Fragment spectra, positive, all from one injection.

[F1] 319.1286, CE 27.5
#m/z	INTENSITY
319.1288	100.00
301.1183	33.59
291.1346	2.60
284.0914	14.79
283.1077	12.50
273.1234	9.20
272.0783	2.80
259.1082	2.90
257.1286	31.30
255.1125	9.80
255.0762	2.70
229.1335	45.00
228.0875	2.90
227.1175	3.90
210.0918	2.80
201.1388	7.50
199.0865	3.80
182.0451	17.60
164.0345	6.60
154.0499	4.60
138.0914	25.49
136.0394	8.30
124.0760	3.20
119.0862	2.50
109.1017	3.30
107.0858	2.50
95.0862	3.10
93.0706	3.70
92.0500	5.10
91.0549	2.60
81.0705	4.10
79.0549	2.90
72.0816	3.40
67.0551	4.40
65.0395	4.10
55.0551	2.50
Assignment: Ion formula C16H19N2O5+; adduct and structure open.
Peak formulas, by exact mass: 319.1288 C16H19N2O5+ precursor; 301.1183 C16H17N2O4+ (H2O lost); 291.1346 C15H19N2O4+ (CO lost); 283.1077 C16H15N2O3+ (2 H2O lost); 273.1234 C15H17N2O3+ (CH2O2 lost); 259.1082 C14H15N2O3+ (C2H4O2 lost); 257.1286 C15H17N2O2+ (CH2O3 lost); 255.0762 C14H11N2O3+ (C2H8O2 lost); 229.1335 C14H17N2O+ (C2H2O4 lost); 228.0875 C10H14NO5+ (C6H5N lost); 210.0918 C14H12NO+ (C2H7NO4 lost); 201.1388 C13H17N2+ (C3H2O5 lost); 199.0865 C12H11N2O+ (C4H8O4 lost); 182.0451 C8H8NO4+ (C8H11NO lost); 164.0345 C8H6NO3+ (C8H13NO2 lost); 154.0499 C7H8NO3+ (C9H11NO2 lost); 138.0914 C8H12NO+ (C8H7NO4 lost); 136.0394 C7H6NO2+ (C9H13NO3 lost); 124.0760 C7H10NO+ (C9H9NO4 lost); 119.0862 C9H11+; 109.1017 C8H13+; 107.0858 C8H11+; 95.0862 C7H11+; 93.0706 C7H9+; 92.0500 C6H6N+; 91.0549 C7H7+; 81.0705 C6H9+; 79.0549 C6H7+; 72.0816 C4H10N+; 67.0551 C5H7+; 65.0395 C5H5+; 55.0551 C4H7+

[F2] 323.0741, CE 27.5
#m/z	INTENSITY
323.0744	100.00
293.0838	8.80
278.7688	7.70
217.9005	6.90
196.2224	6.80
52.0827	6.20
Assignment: Unknown.

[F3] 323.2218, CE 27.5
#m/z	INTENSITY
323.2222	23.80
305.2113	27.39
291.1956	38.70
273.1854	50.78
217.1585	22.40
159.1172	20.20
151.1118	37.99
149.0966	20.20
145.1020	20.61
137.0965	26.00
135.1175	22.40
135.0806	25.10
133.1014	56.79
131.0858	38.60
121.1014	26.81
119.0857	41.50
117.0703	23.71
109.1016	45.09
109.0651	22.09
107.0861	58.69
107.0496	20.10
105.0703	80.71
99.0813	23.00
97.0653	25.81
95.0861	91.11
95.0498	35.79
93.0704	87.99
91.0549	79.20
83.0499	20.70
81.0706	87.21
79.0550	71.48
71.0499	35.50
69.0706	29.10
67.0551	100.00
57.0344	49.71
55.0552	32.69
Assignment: Ion formula C19H31O4+; adduct and structure open.
Peak formulas, by exact mass: 323.2222 C19H31O4+ precursor; 305.2113 C19H29O3+ (H2O lost); 291.1956 C18H27O3+ (CH4O lost); 273.1854 C18H25O2+ (CH6O2 lost); 217.1585 C15H21O+ (C4H10O3 lost); 159.1172 C12H15+ (C7H16O4 lost); 151.1118 C10H15O+ (C9H16O3 lost); 149.0966 C10H13O+ (C9H18O3 lost); 145.1020 C11H13+ (C8H18O4 lost); 137.0965 C9H13O+ (C10H18O3 lost); 135.1175 C10H15+ (C9H16O4 lost); 135.0806 C9H11O+ (C10H20O3 lost); 133.1014 C10H13+ (C9H18O4 lost); 131.0858 C10H11+ (C9H20O4 lost); 121.1014 C9H13+; 119.0857 C9H11+; 117.0703 C9H9+; 109.1016 C8H13+; 109.0651 C7H9O+; 107.0861 C8H11+; 107.0496 C7H7O+; 105.0703 C8H9+; 99.0813 C6H11O+; 97.0653 C6H9O+; 95.0861 C7H11+; 95.0498 C6H7O+; 93.0704 C7H9+; 91.0549 C7H7+; 83.0499 C5H7O+; 81.0706 C6H9+; 79.0550 C6H7+; 71.0499 C4H7O+; 69.0706 C5H9+; 67.0551 C5H7+; 57.0344 C3H5O+; 55.0552 C4H7+

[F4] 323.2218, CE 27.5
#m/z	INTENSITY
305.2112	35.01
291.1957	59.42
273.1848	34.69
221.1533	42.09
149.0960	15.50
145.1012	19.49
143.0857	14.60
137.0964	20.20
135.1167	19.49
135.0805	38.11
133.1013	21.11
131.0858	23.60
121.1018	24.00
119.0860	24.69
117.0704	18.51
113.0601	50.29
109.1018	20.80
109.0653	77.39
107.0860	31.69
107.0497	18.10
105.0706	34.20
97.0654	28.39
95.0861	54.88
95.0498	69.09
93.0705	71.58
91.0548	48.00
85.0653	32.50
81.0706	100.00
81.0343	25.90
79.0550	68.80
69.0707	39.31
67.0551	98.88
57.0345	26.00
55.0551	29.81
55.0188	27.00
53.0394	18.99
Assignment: Ion formula C19H31O4+; adduct and structure open.
Peak formulas, by exact mass: 305.2112 C19H29O3+ (H2O lost); 291.1957 C18H27O3+ (CH4O lost); 273.1848 C18H25O2+ (CH6O2 lost); 221.1533 C14H21O2+ (C5H10O2 lost); 149.0960 C10H13O+ (C9H18O3 lost); 145.1012 C11H13+ (C8H18O4 lost); 143.0857 C11H11+ (C8H20O4 lost); 137.0964 C9H13O+ (C10H18O3 lost); 135.1167 C10H15+ (C9H16O4 lost); 135.0805 C9H11O+ (C10H20O3 lost); 133.1013 C10H13+ (C9H18O4 lost); 131.0858 C10H11+ (C9H20O4 lost); 121.1018 C9H13+; 119.0860 C9H11+; 117.0704 C9H9+; 113.0601 C6H9O2+; 109.1018 C8H13+; 109.0653 C7H9O+; 107.0860 C8H11+; 107.0497 C7H7O+; 105.0706 C8H9+; 97.0654 C6H9O+; 95.0861 C7H11+; 95.0498 C6H7O+; 93.0705 C7H9+; 91.0548 C7H7+; 85.0653 C5H9O+; 81.0706 C6H9+; 81.0343 C5H5O+; 79.0550 C6H7+; 69.0707 C5H9+; 67.0551 C5H7+; 57.0345 C3H5O+; 55.0551 C4H7+; 55.0188 C3H3O+; 53.0394 C4H5+

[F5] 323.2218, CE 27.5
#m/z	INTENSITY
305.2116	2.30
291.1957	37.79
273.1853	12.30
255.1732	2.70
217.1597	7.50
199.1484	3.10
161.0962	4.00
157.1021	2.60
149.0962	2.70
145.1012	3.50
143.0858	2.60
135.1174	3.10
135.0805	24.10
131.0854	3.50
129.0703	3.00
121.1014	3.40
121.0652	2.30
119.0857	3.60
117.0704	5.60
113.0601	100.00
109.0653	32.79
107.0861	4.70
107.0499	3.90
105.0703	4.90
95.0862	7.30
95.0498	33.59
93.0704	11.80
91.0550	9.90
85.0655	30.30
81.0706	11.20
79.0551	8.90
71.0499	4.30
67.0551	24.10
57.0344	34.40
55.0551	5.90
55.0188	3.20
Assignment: Ion formula C19H31O4+; adduct and structure open.
Peak formulas, by exact mass: 291.1957 C18H27O3+ (CH4O lost); 273.1853 C18H25O2+ (CH6O2 lost); 217.1597 C15H21O+ (C4H10O3 lost); 161.0962 C11H13O+ (C8H18O3 lost); 135.0805 C9H11O+ (C10H20O3 lost); 117.0704 C9H9+; 113.0601 C6H9O2+; 109.0653 C7H9O+; 107.0861 C8H11+; 105.0703 C8H9+; 95.0862 C7H11+; 95.0498 C6H7O+; 93.0704 C7H9+; 91.0550 C7H7+; 85.0655 C5H9O+; 81.0706 C6H9+; 79.0551 C6H7+; 71.0499 C4H7O+; 67.0551 C5H7+; 57.0344 C3H5O+; 55.0551 C4H7+

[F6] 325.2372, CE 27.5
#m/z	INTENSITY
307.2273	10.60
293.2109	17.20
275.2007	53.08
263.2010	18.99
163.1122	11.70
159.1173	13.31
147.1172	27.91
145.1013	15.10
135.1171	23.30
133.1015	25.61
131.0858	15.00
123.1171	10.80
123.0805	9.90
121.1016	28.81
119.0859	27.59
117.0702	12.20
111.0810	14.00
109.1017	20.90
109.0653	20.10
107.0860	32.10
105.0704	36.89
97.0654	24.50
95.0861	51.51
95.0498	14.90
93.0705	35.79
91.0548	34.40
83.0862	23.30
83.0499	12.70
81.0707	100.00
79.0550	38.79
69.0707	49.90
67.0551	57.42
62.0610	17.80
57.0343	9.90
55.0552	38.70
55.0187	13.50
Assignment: Ion formula C19H33O4+; adduct and structure open.
Peak formulas, by exact mass: 307.2273 C19H31O3+ (H2O lost); 275.2007 C18H27O2+ (CH6O2 lost); 263.2010 C17H27O2+ (C2H6O2 lost); 163.1122 C11H15O+ (C8H18O3 lost); 159.1173 C12H15+ (C7H18O4 lost); 147.1172 C11H15+ (C8H18O4 lost); 145.1013 C11H13+ (C8H20O4 lost); 135.1171 C10H15+ (C9H18O4 lost); 133.1015 C10H13+ (C9H20O4 lost); 131.0858 C10H11+ (C9H22O4 lost); 123.1171 C9H15+; 123.0805 C8H11O+; 121.1016 C9H13+; 119.0859 C9H11+; 117.0702 C9H9+; 111.0810 C7H11O+; 109.1017 C8H13+; 109.0653 C7H9O+; 107.0860 C8H11+; 105.0704 C8H9+; 97.0654 C6H9O+; 95.0861 C7H11+; 95.0498 C6H7O+; 93.0705 C7H9+; 91.0548 C7H7+; 83.0862 C6H11+; 83.0499 C5H7O+; 81.0707 C6H9+; 79.0550 C6H7+; 69.0707 C5H9+; 67.0551 C5H7+; 57.0343 C3H5O+; 55.0552 C4H7+; 55.0187 C3H3O+

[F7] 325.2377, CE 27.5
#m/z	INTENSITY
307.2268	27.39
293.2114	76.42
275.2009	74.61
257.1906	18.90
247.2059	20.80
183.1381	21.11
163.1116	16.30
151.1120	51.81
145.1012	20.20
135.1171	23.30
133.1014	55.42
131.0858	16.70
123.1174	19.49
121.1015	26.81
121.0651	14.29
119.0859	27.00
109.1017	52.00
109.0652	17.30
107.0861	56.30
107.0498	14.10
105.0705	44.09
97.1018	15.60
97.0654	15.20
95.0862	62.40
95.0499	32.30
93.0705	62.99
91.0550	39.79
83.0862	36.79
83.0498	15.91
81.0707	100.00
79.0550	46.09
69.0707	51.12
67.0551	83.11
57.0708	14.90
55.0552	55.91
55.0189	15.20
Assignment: Ion formula C19H33O4+; adduct and structure open.
Peak formulas, by exact mass: 307.2268 C19H31O3+ (H2O lost); 293.2114 C18H29O3+ (CH4O lost); 275.2009 C18H27O2+ (CH6O2 lost); 257.1906 C18H25O+ (CH8O3 lost); 247.2059 C17H27O+ (C2H6O3 lost); 183.1381 C11H19O2+ (C8H14O2 lost); 163.1116 C11H15O+ (C8H18O3 lost); 151.1120 C10H15O+ (C9H18O3 lost); 145.1012 C11H13+ (C8H20O4 lost); 135.1171 C10H15+ (C9H18O4 lost); 133.1014 C10H13+ (C9H20O4 lost); 131.0858 C10H11+ (C9H22O4 lost); 123.1174 C9H15+; 121.1015 C9H13+; 121.0651 C8H9O+; 119.0859 C9H11+; 109.1017 C8H13+; 109.0652 C7H9O+; 107.0861 C8H11+; 107.0498 C7H7O+; 105.0705 C8H9+; 97.1018 C7H13+; 97.0654 C6H9O+; 95.0862 C7H11+; 95.0499 C6H7O+; 93.0705 C7H9+; 91.0550 C7H7+; 83.0862 C6H11+; 83.0498 C5H7O+; 81.0707 C6H9+; 79.0550 C6H7+; 69.0707 C5H9+; 67.0551 C5H7+; 57.0708 C4H9+; 55.0552 C4H7+; 55.0189 C3H3O+

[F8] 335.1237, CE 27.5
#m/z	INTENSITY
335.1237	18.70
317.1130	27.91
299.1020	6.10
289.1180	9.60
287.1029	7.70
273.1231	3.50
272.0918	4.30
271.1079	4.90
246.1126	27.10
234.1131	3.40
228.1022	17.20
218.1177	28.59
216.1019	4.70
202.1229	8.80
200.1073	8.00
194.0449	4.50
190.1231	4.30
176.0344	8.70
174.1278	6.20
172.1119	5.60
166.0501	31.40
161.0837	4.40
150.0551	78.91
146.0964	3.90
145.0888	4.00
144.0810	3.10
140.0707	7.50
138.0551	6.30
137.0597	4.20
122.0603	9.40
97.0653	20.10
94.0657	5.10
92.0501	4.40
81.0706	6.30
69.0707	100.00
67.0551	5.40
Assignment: Ion formula C16H19N2O6+; adduct and structure open.
Peak formulas, by exact mass: 335.1237 C16H19N2O6+ precursor; 287.1029 C15H15N2O4+ (CH4O2 lost); 272.0918 C15H14NO4+ (CH5NO2 lost); 271.1079 C15H15N2O3+ (CH2O2 + H2O lost); 246.1126 C14H16NO3+ (C2H3NO3 lost); 228.1022 C14H14NO2+ (C2H5NO4 lost); 218.1177 C13H16NO2+ (C3H3NO4 lost); 216.1019 C13H14NO2+ (C3H5NO4 lost); 202.1229 C13H16NO+ (C3H3NO5 lost); 200.1073 C13H14NO+ (C3H5NO5 lost); 194.0449 C9H8NO4+ (C7H11NO2 lost); 190.1231 C12H16NO+ (C4H3NO5 lost); 176.0344 C9H6NO3+ (C7H13NO3 lost); 174.1278 C12H16N+ (C4H3NO6 lost); 172.1119 C12H14N+ (C4H5NO6 lost); 166.0501 C8H8NO3+ (C8H11NO3 lost); 150.0551 C8H8NO2+ (C8H11NO4 lost); 140.0707 C7H10NO2+ (C9H9NO4 lost); 138.0551 C7H8NO2+ (C9H11NO4 lost); 137.0597 C8H9O2+ (C8H10N2O4 lost); 122.0603 C7H8NO+; 97.0653 C6H9O+; 94.0657 C6H8N+; 92.0501 C6H6N+; 81.0706 C6H9+; 69.0707 C5H9+; 67.0551 C5H7+

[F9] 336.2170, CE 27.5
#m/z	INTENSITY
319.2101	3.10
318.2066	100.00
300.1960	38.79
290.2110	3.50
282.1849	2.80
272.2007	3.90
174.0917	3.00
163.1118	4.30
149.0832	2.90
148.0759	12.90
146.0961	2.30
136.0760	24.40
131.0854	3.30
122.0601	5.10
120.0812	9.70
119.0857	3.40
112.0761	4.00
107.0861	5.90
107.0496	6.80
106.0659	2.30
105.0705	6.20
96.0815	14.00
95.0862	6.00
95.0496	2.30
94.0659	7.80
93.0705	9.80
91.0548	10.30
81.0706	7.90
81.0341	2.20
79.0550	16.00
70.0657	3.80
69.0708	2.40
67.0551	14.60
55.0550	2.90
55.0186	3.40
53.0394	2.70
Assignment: C19H30NO4+; most likely C19H29NO4 as [M+H]+. No structure assigned.
Peak formulas, by exact mass: 318.2066 C19H28NO3+ (H2O lost); 300.1960 C19H26NO2+ (2 H2O lost); 163.1118 C11H15O+ (C8H15NO3 lost); 148.0759 C9H10NO+ (C10H20O3 lost); 136.0760 C8H10NO+; 122.0601 C7H8NO+; 120.0812 C8H10N+; 112.0761 C6H10NO+; 107.0861 C8H11+; 107.0496 C7H7O+; 105.0705 C8H9+; 96.0815 C6H10N+; 95.0862 C7H11+; 94.0659 C6H8N+; 93.0705 C7H9+; 91.0548 C7H7+; 81.0706 C6H9+; 79.0550 C6H7+; 67.0551 C5H7+

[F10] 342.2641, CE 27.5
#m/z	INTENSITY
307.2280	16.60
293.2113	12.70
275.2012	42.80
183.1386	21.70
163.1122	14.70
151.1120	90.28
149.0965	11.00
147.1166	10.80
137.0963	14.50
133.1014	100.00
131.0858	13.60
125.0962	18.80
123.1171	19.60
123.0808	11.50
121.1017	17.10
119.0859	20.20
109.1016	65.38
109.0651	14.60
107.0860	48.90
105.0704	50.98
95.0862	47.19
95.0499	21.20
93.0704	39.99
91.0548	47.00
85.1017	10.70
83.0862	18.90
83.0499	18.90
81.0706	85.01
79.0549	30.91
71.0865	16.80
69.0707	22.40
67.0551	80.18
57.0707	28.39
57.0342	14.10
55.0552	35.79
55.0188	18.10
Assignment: C19H36NO4+; most likely C19H32O4 as [M+NH4]+. No structure assigned.
Peak formulas, by exact mass: 307.2280 C19H31O3+ (H2O + NH3 lost); 293.2113 C18H29O3+ (CH7NO lost); 275.2012 C18H27O2+ (CH9NO2 lost); 183.1386 C11H19O2+ (C8H17NO2 lost); 163.1122 C11H15O+ (C8H21NO3 lost); 151.1120 C10H15O+ (C9H21NO3 lost); 149.0965 C10H13O+ (C9H23NO3 lost); 147.1166 C11H15+ (C8H21NO4 lost); 137.0963 C9H13O+; 133.1014 C10H13+; 131.0858 C10H11+; 125.0962 C8H13O+; 123.1171 C9H15+; 123.0808 C8H11O+; 121.1017 C9H13+; 119.0859 C9H11+; 109.1016 C8H13+; 109.0651 C7H9O+; 107.0860 C8H11+; 105.0704 C8H9+; 95.0862 C7H11+; 95.0499 C6H7O+; 93.0704 C7H9+; 91.0548 C7H7+; 85.1017 C6H13+; 83.0862 C6H11+; 83.0499 C5H7O+; 81.0706 C6H9+; 79.0549 C6H7+; 71.0865 C5H11+; 69.0707 C5H9+; 67.0551 C5H7+; 57.0707 C4H9+; 57.0342 C3H5O+; 55.0552 C4H7+; 55.0188 C3H3O+

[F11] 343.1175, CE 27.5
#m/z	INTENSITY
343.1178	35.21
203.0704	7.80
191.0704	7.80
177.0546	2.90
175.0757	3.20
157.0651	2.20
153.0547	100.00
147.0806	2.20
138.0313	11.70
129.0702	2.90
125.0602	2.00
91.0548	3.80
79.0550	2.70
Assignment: C19H19O6+; most likely C19H18O6 as [M+H]+. No structure assigned.
Peak formulas, by exact mass: 343.1178 C19H19O6+ precursor; 203.0704 C12H11O3+ (C7H8O3 lost); 191.0704 C11H11O3+ (C8H8O3 lost); 153.0547 C8H9O3+ (C11H10O3 lost); 138.0313 C7H6O3+•

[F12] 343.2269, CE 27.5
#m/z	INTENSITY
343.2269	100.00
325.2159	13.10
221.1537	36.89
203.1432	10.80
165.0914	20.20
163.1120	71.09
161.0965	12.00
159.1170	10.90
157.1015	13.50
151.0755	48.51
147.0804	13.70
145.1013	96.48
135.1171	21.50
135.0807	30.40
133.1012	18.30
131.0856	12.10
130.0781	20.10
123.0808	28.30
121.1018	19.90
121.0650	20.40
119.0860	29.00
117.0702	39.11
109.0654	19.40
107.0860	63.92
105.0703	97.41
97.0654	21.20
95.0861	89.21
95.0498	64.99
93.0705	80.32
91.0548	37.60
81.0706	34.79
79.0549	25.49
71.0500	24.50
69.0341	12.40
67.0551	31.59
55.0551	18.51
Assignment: Ion formula C22H31O3+; adduct and structure open.
Peak formulas, by exact mass: 343.2269 C22H31O3+ precursor; 221.1537 C14H21O2+ (C8H10O lost); 203.1432 C14H19O+ (C8H12O2 lost); 165.0914 C10H13O2+ (C12H18O lost); 163.1120 C11H15O+ (C11H16O2 lost); 161.0965 C11H13O+ (C11H18O2 lost); 159.1170 C12H15+ (C10H16O3 lost); 157.1015 C12H13+ (C10H18O3 lost); 151.0755 C9H11O2+ (C13H20O lost); 147.0804 C10H11O+ (C12H20O2 lost); 145.1013 C11H13+ (C11H18O3 lost); 135.1171 C10H15+; 135.0807 C9H11O+; 133.1012 C10H13+; 131.0856 C10H11+; 130.0781 C10H10+•; 123.0808 C8H11O+; 121.1018 C9H13+; 121.0650 C8H9O+; 119.0860 C9H11+; 117.0702 C9H9+; 109.0654 C7H9O+; 107.0860 C8H11+; 105.0703 C8H9+; 97.0654 C6H9O+; 95.0861 C7H11+; 95.0498 C6H7O+; 93.0705 C7H9+; 91.0548 C7H7+; 81.0706 C6H9+; 79.0549 C6H7+; 71.0500 C4H7O+; 69.0341 C4H5O+; 67.0551 C5H7+; 55.0551 C4H7+

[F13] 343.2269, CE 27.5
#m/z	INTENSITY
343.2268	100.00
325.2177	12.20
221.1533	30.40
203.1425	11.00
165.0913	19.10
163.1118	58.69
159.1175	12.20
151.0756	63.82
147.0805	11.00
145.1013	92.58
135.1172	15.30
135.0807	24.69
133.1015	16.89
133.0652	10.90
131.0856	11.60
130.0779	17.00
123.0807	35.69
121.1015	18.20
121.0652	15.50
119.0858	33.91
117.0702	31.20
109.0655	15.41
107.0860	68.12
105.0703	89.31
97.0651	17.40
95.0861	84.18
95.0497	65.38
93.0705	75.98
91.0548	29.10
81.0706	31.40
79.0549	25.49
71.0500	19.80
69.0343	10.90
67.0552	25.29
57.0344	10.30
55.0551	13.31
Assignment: Ion formula C22H31O3+; adduct and structure open.
Peak formulas, by exact mass: 343.2268 C22H31O3+ precursor; 325.2177 C22H29O2+ (H2O lost); 221.1533 C14H21O2+ (C8H10O lost); 165.0913 C10H13O2+ (C12H18O lost); 163.1118 C11H15O+ (C11H16O2 lost); 159.1175 C12H15+ (C10H16O3 lost); 151.0756 C9H11O2+ (C13H20O lost); 147.0805 C10H11O+ (C12H20O2 lost); 145.1013 C11H13+ (C11H18O3 lost); 135.1172 C10H15+; 135.0807 C9H11O+; 133.1015 C10H13+; 133.0652 C9H9O+; 131.0856 C10H11+; 130.0779 C10H10+•; 123.0807 C8H11O+; 121.1015 C9H13+; 121.0652 C8H9O+; 119.0858 C9H11+; 117.0702 C9H9+; 109.0655 C7H9O+; 107.0860 C8H11+; 105.0703 C8H9+; 97.0651 C6H9O+; 95.0861 C7H11+; 95.0497 C6H7O+; 93.0705 C7H9+; 91.0548 C7H7+; 81.0706 C6H9+; 79.0549 C6H7+; 71.0500 C4H7O+; 69.0343 C4H5O+; 67.0552 C5H7+; 57.0344 C3H5O+; 55.0551 C4H7+

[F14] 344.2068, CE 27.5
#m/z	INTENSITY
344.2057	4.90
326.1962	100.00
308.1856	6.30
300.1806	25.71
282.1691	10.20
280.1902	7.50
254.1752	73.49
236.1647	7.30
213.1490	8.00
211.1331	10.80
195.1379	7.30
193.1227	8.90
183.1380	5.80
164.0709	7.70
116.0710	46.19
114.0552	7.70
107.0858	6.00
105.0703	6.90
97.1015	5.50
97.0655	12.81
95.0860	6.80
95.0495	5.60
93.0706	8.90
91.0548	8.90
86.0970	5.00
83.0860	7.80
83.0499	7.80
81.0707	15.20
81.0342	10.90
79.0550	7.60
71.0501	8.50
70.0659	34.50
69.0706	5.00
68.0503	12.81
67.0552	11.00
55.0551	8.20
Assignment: C17H30NO6+; most likely C17H29NO6 as [M+H]+. No structure assigned.
Peak formulas, by exact mass: 344.2057 C17H30NO6+ precursor; 326.1962 C17H28NO5+ (H2O lost); 308.1856 C17H26NO4+ (2 H2O lost); 300.1806 C15H26NO5+ (C2H4O lost); 254.1752 C14H24NO3+ (C3H6O3 lost); 236.1647 C14H22NO2+ (C3H8O4 lost); 213.1490 C12H21O3+ (C5H9NO3 lost); 211.1331 C12H19O3+ (C5H11NO3 lost); 195.1379 C12H19O2+ (C5H11NO4 lost); 193.1227 C12H17O2+ (C5H13NO4 lost); 183.1380 C11H19O2+ (C6H11NO4 lost); 164.0709 C9H10NO2+ (C8H20O4 lost); 116.0710 C5H10NO2+; 114.0552 C5H8NO2+; 107.0858 C8H11+; 105.0703 C8H9+; 97.1015 C7H13+; 97.0655 C6H9O+; 95.0860 C7H11+; 95.0495 C6H7O+; 93.0706 C7H9+; 91.0548 C7H7+; 86.0970 C5H12N+; 83.0860 C6H11+; 83.0499 C5H7O+; 81.0707 C6H9+; 81.0342 C5H5O+; 79.0550 C6H7+; 71.0501 C4H7O+; 70.0659 C4H8N+; 69.0706 C5H9+; 68.0503 C4H6N+; 67.0552 C5H7+; 55.0551 C4H7+

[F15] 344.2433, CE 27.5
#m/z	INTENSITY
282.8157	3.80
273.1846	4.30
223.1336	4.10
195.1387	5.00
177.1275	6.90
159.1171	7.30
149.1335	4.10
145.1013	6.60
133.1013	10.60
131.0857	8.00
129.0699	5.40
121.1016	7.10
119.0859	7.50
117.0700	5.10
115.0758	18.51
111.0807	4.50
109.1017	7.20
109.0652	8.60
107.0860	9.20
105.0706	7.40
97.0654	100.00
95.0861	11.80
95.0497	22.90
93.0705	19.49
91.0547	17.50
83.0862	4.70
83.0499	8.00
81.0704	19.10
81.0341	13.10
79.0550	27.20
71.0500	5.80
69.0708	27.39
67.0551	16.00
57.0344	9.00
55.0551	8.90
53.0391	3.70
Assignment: C18H34NO5+; most likely C18H30O5 as [M+NH4]+. No structure assigned.
Peak formulas, by exact mass: 195.1387 C12H19O2+ (C6H15NO3 lost); 177.1275 C12H17O+ (C6H17NO4 lost); 159.1171 C12H15+ (C6H19NO5 lost); 149.1335 C11H17+ (C7H17NO5 lost); 145.1013 C11H13+ (C7H21NO5 lost); 133.1013 C10H13+; 131.0857 C10H11+; 129.0699 C10H9+; 121.1016 C9H13+; 119.0859 C9H11+; 117.0700 C9H9+; 115.0758 C6H11O2+; 111.0807 C7H11O+; 109.1017 C8H13+; 109.0652 C7H9O+; 107.0860 C8H11+; 105.0706 C8H9+; 97.0654 C6H9O+; 95.0861 C7H11+; 95.0497 C6H7O+; 93.0705 C7H9+; 91.0547 C7H7+; 83.0862 C6H11+; 83.0499 C5H7O+; 81.0704 C6H9+; 81.0341 C5H5O+; 79.0550 C6H7+; 71.0500 C4H7O+; 69.0708 C5H9+; 67.0551 C5H7+; 57.0344 C3H5O+; 55.0551 C4H7+

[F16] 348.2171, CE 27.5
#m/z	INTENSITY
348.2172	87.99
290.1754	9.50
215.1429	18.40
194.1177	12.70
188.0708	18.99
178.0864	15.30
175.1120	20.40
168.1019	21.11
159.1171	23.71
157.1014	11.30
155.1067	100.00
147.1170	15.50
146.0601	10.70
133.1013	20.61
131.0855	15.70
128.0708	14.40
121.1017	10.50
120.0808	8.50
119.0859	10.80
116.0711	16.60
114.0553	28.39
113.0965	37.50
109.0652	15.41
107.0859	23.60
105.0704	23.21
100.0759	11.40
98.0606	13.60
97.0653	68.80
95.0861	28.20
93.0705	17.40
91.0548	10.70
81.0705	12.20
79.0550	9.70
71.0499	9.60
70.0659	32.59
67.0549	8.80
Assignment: Ion formula C20H30NO4+; adduct and structure open.
Peak formulas, by exact mass: 348.2172 C20H30NO4+ precursor; 290.1754 C17H24NO3+ (C3H6O lost); 215.1429 C15H19O+ (C5H11NO3 lost); 194.1177 C11H16NO2+ (C9H14O2 lost); 188.0708 C11H10NO2+ (C9H20O2 lost); 178.0864 C10H12NO2+ (C10H18O2 lost); 175.1120 C12H15O+ (C8H15NO3 lost); 168.1019 C9H14NO2+ (C11H16O2 lost); 159.1171 C12H15+ (C8H15NO4 lost); 157.1014 C12H13+ (C8H17NO4 lost); 155.1067 C9H15O2+ (C11H15NO2 lost); 147.1170 C11H15+; 146.0601 C9H8NO+; 133.1013 C10H13+; 131.0855 C10H11+; 128.0708 C6H10NO2+; 121.1017 C9H13+; 120.0808 C8H10N+; 119.0859 C9H11+; 116.0711 C5H10NO2+; 114.0553 C5H8NO2+; 113.0965 C7H13O+; 109.0652 C7H9O+; 107.0859 C8H11+; 105.0704 C8H9+; 100.0759 C5H10NO+; 98.0606 C5H8NO+; 97.0653 C6H9O+; 95.0861 C7H11+; 93.0705 C7H9+; 91.0548 C7H7+; 81.0705 C6H9+; 79.0550 C6H7+; 71.0499 C4H7O+; 70.0659 C4H8N+; 67.0549 C5H7+

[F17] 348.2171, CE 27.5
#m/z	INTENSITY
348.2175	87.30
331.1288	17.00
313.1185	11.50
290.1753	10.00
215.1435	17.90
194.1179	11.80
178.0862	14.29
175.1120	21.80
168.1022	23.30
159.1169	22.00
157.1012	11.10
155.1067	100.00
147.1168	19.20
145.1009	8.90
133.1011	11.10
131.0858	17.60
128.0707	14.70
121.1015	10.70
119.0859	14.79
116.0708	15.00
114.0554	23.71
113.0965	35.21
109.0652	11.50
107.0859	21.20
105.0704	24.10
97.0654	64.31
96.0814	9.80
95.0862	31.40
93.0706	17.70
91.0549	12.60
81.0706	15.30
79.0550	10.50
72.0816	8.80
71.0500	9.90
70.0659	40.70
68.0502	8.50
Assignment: Ion formula C20H30NO4+; adduct and structure open.
Peak formulas, by exact mass: 348.2175 C20H30NO4+ precursor; 290.1753 C17H24NO3+ (C3H6O lost); 215.1435 C15H19O+ (C5H11NO3 lost); 194.1179 C11H16NO2+ (C9H14O2 lost); 178.0862 C10H12NO2+ (C10H18O2 lost); 175.1120 C12H15O+ (C8H15NO3 lost); 168.1022 C9H14NO2+ (C11H16O2 lost); 159.1169 C12H15+ (C8H15NO4 lost); 157.1012 C12H13+ (C8H17NO4 lost); 155.1067 C9H15O2+ (C11H15NO2 lost); 147.1168 C11H15+; 145.1009 C11H13+; 133.1011 C10H13+; 131.0858 C10H11+; 128.0707 C6H10NO2+; 121.1015 C9H13+; 119.0859 C9H11+; 116.0708 C5H10NO2+; 114.0554 C5H8NO2+; 113.0965 C7H13O+; 109.0652 C7H9O+; 107.0859 C8H11+; 105.0704 C8H9+; 97.0654 C6H9O+; 96.0814 C6H10N+; 95.0862 C7H11+; 93.0706 C7H9+; 91.0549 C7H7+; 81.0706 C6H9+; 79.0550 C6H7+; 72.0816 C4H10N+; 71.0500 C4H7O+; 70.0659 C4H8N+; 68.0502 C4H6N+

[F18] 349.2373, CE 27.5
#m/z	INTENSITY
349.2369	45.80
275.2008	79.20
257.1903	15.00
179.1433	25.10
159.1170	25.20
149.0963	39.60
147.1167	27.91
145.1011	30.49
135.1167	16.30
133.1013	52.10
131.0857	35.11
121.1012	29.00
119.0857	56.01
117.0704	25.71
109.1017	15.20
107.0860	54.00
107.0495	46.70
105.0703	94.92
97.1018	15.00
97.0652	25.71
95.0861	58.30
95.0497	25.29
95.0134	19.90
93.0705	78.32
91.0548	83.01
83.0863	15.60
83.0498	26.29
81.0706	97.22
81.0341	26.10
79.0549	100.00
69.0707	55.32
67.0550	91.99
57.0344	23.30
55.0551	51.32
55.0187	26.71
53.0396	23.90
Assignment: Ion formula C21H33O4+; adduct and structure open.
Ranked candidates for C21H34O5 [M+H-H2O]+: CCC=CCC1C(=O)C=CC1CCCCCCCC(=O)OCC(O)CO (38%); none of these (62%)
Peak formulas, by exact mass: 349.2369 C21H33O4+ precursor; 275.2008 C18H27O2+ (C3H6O2 lost); 257.1903 C18H25O+ (C3H8O3 lost); 179.1433 C12H19O+ (C9H14O3 lost); 159.1170 C12H15+ (C9H18O4 lost); 149.0963 C10H13O+; 147.1167 C11H15+; 145.1011 C11H13+; 135.1167 C10H15+; 133.1013 C10H13+; 131.0857 C10H11+; 121.1012 C9H13+; 119.0857 C9H11+; 117.0704 C9H9+; 109.1017 C8H13+; 107.0860 C8H11+; 107.0495 C7H7O+; 105.0703 C8H9+; 97.1018 C7H13+; 97.0652 C6H9O+; 95.0861 C7H11+; 95.0497 C6H7O+; 95.0134 C5H3O2+; 93.0705 C7H9+; 91.0548 C7H7+; 83.0863 C6H11+; 83.0498 C5H7O+; 81.0706 C6H9+; 81.0341 C5H5O+; 79.0549 C6H7+; 69.0707 C5H9+; 67.0550 C5H7+; 57.0344 C3H5O+; 55.0551 C4H7+; 55.0187 C3H3O+; 53.0396 C4H5+

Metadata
Organism listed for the study: Pterocarpus macrocarpus
Acquired on: Q Exactive
Dataset: Reference metabolome of Pterocarpus macrocarpus, several tissues, redundant spectra removed
